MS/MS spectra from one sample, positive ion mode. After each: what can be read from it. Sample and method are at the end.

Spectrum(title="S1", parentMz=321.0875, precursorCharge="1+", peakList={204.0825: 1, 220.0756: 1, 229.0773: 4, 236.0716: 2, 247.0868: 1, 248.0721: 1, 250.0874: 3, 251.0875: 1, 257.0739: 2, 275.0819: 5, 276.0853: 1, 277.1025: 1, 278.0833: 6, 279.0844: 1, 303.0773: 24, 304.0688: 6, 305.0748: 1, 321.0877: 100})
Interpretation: Likely formula C18H12N2O4 ([M+H]+, ion C18H13N2O4+). Confidence 0.96. RT = 3.7 min.
Peak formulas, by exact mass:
220.0756 C15H10NO+
229.0773 C16H9N2+ (loss of C2H4O4)
236.0716 C15H10NO2+ (loss of C3H3NO2)
247.0868 C16H11N2O+ (loss of C2H2O3)
248.0721 C16H10NO2+ (loss of C2H3NO2)
250.0874 C16H12NO2+ (loss of C2HNO2)
257.0739 C17H9N2O+ (loss of CH2O2 + H2O)
275.0819 C17H11N2O2+ (loss of CH2O2)
278.0833 C17H12NO3+ (loss of HNCO)
303.0773 C18H11N2O3+ (loss of H2O)
321.0877 C18H13N2O4+ (precursor)

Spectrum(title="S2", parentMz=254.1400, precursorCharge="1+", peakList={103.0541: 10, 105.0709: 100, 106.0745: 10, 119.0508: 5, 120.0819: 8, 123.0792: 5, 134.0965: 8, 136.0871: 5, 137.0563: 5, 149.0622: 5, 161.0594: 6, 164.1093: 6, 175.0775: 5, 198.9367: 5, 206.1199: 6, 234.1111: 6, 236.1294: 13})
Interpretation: Likely formula C13H19NO4 ([M+H]+, ion C13H20NO4+). Confidence 0.91. RT = 1.0 min.
Peak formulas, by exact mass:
103.0541 C8H7+
105.0709 C8H9+
119.0508 C8H7O+
120.0819 C8H10N+
134.0965 C9H12N+
149.0622 C9H9O2+
161.0594 C10H9O2+ (loss of C3H11NO2)
164.1093 C10H14NO+ (loss of C3H6O3)
175.0775 C11H11O2+ (loss of C2H9NO2)
206.1199 C12H16NO2+ (loss of CH4O2)
236.1294 C13H18NO3+ (loss of H2O)

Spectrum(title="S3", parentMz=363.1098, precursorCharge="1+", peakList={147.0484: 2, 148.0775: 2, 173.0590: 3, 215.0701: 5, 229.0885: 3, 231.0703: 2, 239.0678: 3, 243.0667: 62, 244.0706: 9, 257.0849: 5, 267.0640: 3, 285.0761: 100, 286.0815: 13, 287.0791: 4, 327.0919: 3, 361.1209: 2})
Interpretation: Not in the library, but it fragments like 4-(6,8-Dihydroxy-3-methyl-1-oxo-1H-isochromen-7-yl)-2-methoxybut-3-enoic acid (COC(C=Cc1c(O)cc2cc(C)oc(=O)c2c1O)C(=O)O) offset by +56.0262 = +C3H4O. So [M+H]+ of C18H18O8. The link is tentative. RT = 3.2 min.
Peak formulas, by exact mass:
173.0590 C11H9O2+
215.0701 C13H11O3+
229.0885 C14H13O3+
243.0667 C14H11O4+
257.0849 C15H13O4+
267.0640 C16H11O4+ (loss of C2H8O4)
285.0761 C16H13O5+ (loss of C2H6O3)

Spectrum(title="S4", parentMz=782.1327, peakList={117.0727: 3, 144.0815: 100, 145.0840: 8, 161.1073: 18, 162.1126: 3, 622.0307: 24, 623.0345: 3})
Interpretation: No confident match or formula. RT = 1.4 min

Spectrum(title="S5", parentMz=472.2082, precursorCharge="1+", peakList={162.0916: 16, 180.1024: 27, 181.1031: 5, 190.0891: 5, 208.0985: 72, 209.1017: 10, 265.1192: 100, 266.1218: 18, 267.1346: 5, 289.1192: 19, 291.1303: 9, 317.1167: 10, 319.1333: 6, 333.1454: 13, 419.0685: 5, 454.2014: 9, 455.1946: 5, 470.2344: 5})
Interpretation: Ion formula C24H30N3O7+; adduct and structure open. Confidence 0.94. RT = 3.0 min.
Peak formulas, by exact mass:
162.0916 C10H12NO+
180.1024 C10H14NO2+
190.0891 C11H12NO2+
208.0985 C11H14NO3+
265.1192 C13H17N2O4+
267.1346 C13H19N2O4+
289.1192 C15H17N2O4+
333.1454 C17H21N2O5+
454.2014 C24H28N3O6+ (loss of H2O)

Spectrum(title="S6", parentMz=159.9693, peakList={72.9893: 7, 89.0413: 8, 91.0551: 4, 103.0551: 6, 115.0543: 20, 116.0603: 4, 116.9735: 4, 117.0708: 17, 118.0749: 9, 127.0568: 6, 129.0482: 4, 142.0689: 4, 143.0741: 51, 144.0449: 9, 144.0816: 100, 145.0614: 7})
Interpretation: Unknown. RT = 1.4 min

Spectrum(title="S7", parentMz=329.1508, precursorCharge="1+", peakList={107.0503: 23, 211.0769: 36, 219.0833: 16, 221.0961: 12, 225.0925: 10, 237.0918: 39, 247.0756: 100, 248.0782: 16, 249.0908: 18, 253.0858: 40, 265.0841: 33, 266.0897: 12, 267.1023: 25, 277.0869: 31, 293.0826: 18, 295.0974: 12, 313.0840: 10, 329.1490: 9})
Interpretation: Ion formula C16H22N2NaO4+; adduct and structure open. Another ion of the same compound would help confirm this. Confidence 0.91. RT = 3.5 min.
Peak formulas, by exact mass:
107.0503 C7H7O+
211.0769 C14H11O2+
221.0961 C14H14NaO+
253.0858 C14H14NaO3+ (loss of C2H8N2O)
267.1023 C15H16NaO3+ (loss of CH6N2O)
329.1490 C16H22N2NaO4+ (precursor)

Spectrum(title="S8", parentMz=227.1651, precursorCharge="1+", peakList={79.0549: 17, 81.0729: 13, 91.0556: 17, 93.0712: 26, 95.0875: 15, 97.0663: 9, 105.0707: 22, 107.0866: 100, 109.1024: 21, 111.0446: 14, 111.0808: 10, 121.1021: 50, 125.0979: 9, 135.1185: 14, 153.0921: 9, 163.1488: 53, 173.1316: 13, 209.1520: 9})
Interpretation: Ion formula C13H23O3+; adduct and structure open. Confidence 1.00. RT = 3.3 min.
Peak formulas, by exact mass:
79.0549 C6H7+
91.0556 C7H7+
93.0712 C7H9+
95.0875 C7H11+
97.0663 C6H9O+
105.0707 C8H9+
107.0866 C8H11+
109.1024 C8H13+
111.0446 C6H7O2+
111.0808 C7H11O+
121.1021 C9H13+
125.0979 C8H13O+
135.1185 C10H15+ (loss of C3H8O3)
153.0921 C9H13O2+ (loss of C4H10O)
163.1488 C12H19+ (loss of CH2O2 + H2O)

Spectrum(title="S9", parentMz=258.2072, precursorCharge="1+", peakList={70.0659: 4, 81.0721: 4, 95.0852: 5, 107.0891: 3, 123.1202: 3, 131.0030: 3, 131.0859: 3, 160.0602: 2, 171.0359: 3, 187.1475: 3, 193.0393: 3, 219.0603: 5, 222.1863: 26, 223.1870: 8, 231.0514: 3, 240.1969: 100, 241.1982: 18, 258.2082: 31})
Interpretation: Likely formula C14H27NO3 ([M+H]+, ion C14H28NO3+). Confidence 0.92. RT = 3.1 min.
Possible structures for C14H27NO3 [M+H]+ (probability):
CC1NC(CCCCCCCC(=O)O)CCC1O 21%
not listed 79%
Peak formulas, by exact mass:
70.0659 C4H8N+
95.0852 C7H11+
222.1863 C14H24NO+ (loss of 2 H2O)
240.1969 C14H26NO2+ (loss of H2O)
258.2082 C14H28NO3+ (precursor)

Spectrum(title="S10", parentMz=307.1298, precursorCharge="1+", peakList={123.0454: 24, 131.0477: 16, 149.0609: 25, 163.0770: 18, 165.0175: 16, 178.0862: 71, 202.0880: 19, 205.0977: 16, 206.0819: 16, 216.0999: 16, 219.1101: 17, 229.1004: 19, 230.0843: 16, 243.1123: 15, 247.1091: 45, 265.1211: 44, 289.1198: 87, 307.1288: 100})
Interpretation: Ion formula C15H19N2O5+; adduct and structure open. Confidence 0.98. RT = 3.1 min.
Peak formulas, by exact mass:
149.0609 C9H9O2+
163.0770 C10H11O2+
178.0862 C10H12NO2+
202.0880 C12H12NO2+
205.0977 C11H13N2O2+
206.0819 C11H12NO3+
229.1004 C13H13N2O2+ (loss of C2H6O3)
230.0843 C13H12NO3+ (loss of C2H7NO2)
247.1091 C13H15N2O3+ (loss of C2H4O2)
265.1211 C13H17N2O4+ (loss of C2H2O)
289.1198 C15H17N2O4+ (loss of H2O)
307.1288 C15H19N2O5+ (precursor)

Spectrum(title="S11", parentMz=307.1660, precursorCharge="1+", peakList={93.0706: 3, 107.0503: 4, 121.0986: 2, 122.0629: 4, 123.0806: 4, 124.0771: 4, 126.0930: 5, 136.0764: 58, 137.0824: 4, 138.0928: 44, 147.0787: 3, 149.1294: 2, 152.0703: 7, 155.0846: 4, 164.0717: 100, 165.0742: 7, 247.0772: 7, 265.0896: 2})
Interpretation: Ion formula C16H23N2O4+; adduct and structure open. Confidence 0.99. RT = 3.5 min.
Peak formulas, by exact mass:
124.0771 C7H10NO+
126.0930 C7H12NO+
136.0764 C8H10NO+
138.0928 C8H12NO+
152.0703 C8H10NO2+
164.0717 C9H10NO2+

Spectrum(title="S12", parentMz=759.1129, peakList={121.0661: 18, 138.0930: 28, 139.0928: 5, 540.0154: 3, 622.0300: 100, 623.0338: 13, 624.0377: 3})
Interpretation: Unknown. RT = 0.5 min

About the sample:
Sample origin: Ceratotherium simum simum
MS platform: maXis
Study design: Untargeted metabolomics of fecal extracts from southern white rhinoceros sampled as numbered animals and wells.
This injection: material: feces; method: C18 RP-UHPLC, positive mode, Bruker maXis Impact; extract: methanol
Title: SD Zoo - TheWilds - Maxis
MassIVE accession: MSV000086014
